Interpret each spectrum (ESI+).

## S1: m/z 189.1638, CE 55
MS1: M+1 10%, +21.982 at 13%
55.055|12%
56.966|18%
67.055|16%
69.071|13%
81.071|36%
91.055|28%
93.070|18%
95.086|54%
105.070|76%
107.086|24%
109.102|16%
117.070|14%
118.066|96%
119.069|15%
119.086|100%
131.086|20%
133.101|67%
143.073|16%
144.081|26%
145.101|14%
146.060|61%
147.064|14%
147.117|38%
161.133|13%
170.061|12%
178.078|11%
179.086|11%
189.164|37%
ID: Ion formula C14H21+; adduct and structure open. Retention 10.2 min.
Peaks: 55.055 C4H7+; 67.055 C5H7+; 69.071 C5H9+; 81.071 C6H9+; 91.055 C7H7+; 93.070 C7H9+; 95.086 C7H11+; 105.070 C8H9+; 107.086 C8H11+; 109.102 C8H13+; 117.070 C9H9+; 119.086 C9H11+; 131.086 C10H11+; 133.101 C10H13+; 145.101 C11H13+; 147.117 C11H15+; 161.133 C12H17+; 189.164 C14H21+ precursor

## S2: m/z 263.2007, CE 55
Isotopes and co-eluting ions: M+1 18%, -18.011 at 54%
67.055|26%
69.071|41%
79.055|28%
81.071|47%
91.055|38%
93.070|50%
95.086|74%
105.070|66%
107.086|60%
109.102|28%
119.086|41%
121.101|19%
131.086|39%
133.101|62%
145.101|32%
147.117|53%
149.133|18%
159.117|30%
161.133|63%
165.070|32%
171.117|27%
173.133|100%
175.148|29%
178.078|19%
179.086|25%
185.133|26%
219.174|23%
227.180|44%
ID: Ion formula C17H27O2+; adduct and structure open. Retention 10.2 min.
Peaks: 67.055 C5H7+; 69.071 C5H9+; 79.055 C6H7+; 81.071 C6H9+; 91.055 C7H7+; 93.070 C7H9+; 95.086 C7H11+; 105.070 C8H9+; 107.086 C8H11+; 109.102 C8H13+; 119.086 C9H11+; 121.101 C9H13+; 131.086 C10H11+; 133.101 C10H13+; 145.101 C11H13+; 147.117 C11H15+; 149.133 C11H17+; 159.117 C12H15+; 161.133 C12H17+; 173.133 C13H17+; 175.148 C13H19+; 185.133 C14H17+; 219.174 C15H23O+; 227.180 C17H23+

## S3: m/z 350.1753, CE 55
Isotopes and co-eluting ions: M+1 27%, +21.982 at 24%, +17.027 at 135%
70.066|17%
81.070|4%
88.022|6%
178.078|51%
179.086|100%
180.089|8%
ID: Ion C22H24NO3+, likely [M+H]+ of C22H23NO3; structure open. Retention 10.0 min.
Chance of each structure: 11% CC(C)CC(C(=O)O)N(C)C(=O)OCC1c2ccccc2-c2ccccc21 as [M+H-H2O]+; 4% CCC(C)C(C=C=O)NC(=O)OCC1c2ccccc2-c2ccccc21 as [M+H]+; 85% something else
Peaks: 70.066 C4H8N+; 81.070 C6H9+; 178.078 C14H10+•; 179.086 C14H11+

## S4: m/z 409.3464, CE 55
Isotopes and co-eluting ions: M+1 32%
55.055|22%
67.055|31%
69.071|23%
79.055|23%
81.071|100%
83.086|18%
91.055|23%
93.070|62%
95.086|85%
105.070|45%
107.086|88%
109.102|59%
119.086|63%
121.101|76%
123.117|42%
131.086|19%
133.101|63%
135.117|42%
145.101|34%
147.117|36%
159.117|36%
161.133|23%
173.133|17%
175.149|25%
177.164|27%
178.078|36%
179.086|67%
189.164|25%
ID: Ion formula C29H45O+; adduct and structure open. Retention 10.2 min.
Peaks: 55.055 C4H7+; 67.055 C5H7+; 69.071 C5H9+; 79.055 C6H7+; 81.071 C6H9+; 83.086 C6H11+; 91.055 C7H7+; 93.070 C7H9+; 95.086 C7H11+; 105.070 C8H9+; 107.086 C8H11+; 109.102 C8H13+; 119.086 C9H11+; 121.101 C9H13+; 123.117 C9H15+; 131.086 C10H11+; 133.101 C10H13+; 135.117 C10H15+; 145.101 C11H13+; 147.117 C11H15+; 159.117 C12H15+; 161.133 C12H17+; 173.133 C13H17+; 175.149 C13H19+; 177.164 C13H21+; 179.086 C14H11+; 189.164 C14H21+

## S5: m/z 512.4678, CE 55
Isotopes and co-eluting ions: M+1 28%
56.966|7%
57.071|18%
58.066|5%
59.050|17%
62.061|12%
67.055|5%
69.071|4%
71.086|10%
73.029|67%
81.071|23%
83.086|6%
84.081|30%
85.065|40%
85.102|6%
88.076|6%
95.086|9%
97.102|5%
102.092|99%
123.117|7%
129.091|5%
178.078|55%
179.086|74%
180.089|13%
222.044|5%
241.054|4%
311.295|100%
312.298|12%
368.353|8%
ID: Ion formula probably C31H62NO4+. Retention 10.0 min.
Peaks: 57.071 C4H9+; 58.066 C3H8N+; 59.050 C3H7O+; 62.061 C2H8NO+; 67.055 C5H7+; 69.071 C5H9+; 71.086 C5H11+; 73.029 C3H5O2+; 81.071 C6H9+; 83.086 C6H11+; 84.081 C5H10N+; 85.065 C5H9O+; 85.102 C6H13+; 88.076 C4H10NO+; 95.086 C7H11+; 97.102 C7H13+; 102.092 C5H12NO+; 123.117 C9H15+; 129.091 C7H13O2+; 311.295 C20H39O2+; 368.353 C23H46NO2+

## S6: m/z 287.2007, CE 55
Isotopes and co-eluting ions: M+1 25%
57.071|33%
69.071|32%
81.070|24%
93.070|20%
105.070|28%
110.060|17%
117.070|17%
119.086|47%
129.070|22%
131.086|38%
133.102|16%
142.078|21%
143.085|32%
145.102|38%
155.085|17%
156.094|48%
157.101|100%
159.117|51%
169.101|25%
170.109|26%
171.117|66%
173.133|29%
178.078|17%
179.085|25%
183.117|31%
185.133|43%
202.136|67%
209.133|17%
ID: Ion formula C19H27O2+; adduct and structure open. Retention 10.2 min.
Peaks: 57.071 C4H9+; 69.071 C5H9+; 81.070 C6H9+; 93.070 C7H9+; 105.070 C8H9+; 117.070 C9H9+; 119.086 C9H11+; 129.070 C10H9+; 131.086 C10H11+; 133.102 C10H13+; 142.078 C11H10+•; 143.085 C11H11+; 145.102 C11H13+; 155.085 C12H11+; 156.094 C12H12+•; 157.101 C12H13+; 159.117 C12H15+; 169.101 C13H13+; 170.109 C13H14+•; 171.117 C13H15+; 173.133 C13H17+; 183.117 C14H15+; 185.133 C14H17+; 202.136 C14H18O+•; 209.133 C16H17+

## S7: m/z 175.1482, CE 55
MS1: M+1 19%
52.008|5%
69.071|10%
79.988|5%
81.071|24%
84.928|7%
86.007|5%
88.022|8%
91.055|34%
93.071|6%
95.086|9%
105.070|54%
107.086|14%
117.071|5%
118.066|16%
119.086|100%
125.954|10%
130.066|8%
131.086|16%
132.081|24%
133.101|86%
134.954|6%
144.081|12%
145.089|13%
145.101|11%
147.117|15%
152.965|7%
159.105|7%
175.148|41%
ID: Ion formula C13H19+; adduct and structure open. Retention 10.2 min.
Chance of each structure for C13H20O [M+H-H2O]+: 12% 2,5,5-trimethyl-1,3,6,7-tetrahydronaphthalen-2-ol, CC1(O)CC=C2C(=CCCC2(C)C)C1; 3% CC1=CC2=CC(O)CC(C)(C)C2CC1 (in silico); 85% something else
Peaks: 69.071 C5H9+; 81.071 C6H9+; 91.055 C7H7+; 93.071 C7H9+; 95.086 C7H11+; 105.070 C8H9+; 107.086 C8H11+; 117.071 C9H9+; 119.086 C9H11+; 131.086 C10H11+; 133.101 C10H13+; 145.101 C11H13+; 147.117 C11H15+; 175.148 C13H19+ precursor

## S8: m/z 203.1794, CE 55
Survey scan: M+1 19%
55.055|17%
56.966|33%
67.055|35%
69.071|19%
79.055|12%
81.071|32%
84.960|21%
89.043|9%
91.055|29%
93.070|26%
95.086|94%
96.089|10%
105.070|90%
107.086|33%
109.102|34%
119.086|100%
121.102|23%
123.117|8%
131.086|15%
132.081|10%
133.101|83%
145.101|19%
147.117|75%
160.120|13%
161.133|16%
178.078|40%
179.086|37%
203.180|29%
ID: Ion formula C15H23+; adduct and structure open. Retention 10.2 min.
Peaks: 55.055 C4H7+; 67.055 C5H7+; 69.071 C5H9+; 79.055 C6H7+; 81.071 C6H9+; 91.055 C7H7+; 93.070 C7H9+; 95.086 C7H11+; 105.070 C8H9+; 107.086 C8H11+; 109.102 C8H13+; 119.086 C9H11+; 121.102 C9H13+; 123.117 C9H15+; 131.086 C10H11+; 133.101 C10H13+; 145.101 C11H13+; 147.117 C11H15+; 161.133 C12H17+; 203.180 C15H23+ precursor

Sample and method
Source: Bacteroides thetaiotaomicron
Mass spectrometer: Thermo Q-Exactive HF
Study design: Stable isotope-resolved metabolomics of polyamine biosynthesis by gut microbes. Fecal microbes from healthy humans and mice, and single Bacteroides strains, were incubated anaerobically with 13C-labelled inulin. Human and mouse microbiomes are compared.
Preparation in this study: Microbial cells quenched; polyamines Fmoc-derivatized and run on C18 LC-HRMS (positive); polar extracts (MTBE/water) run on ZIC-pHILIC, Q-Exactive HF, 24 h 13C-inulin incubation.
Material: microbial cells
Method: Fmoc-derivatization-LC-HRMS
Strain: ATCC 29148
Time: 24 h
Treatment: 13C-labelled inulin tracer
Title: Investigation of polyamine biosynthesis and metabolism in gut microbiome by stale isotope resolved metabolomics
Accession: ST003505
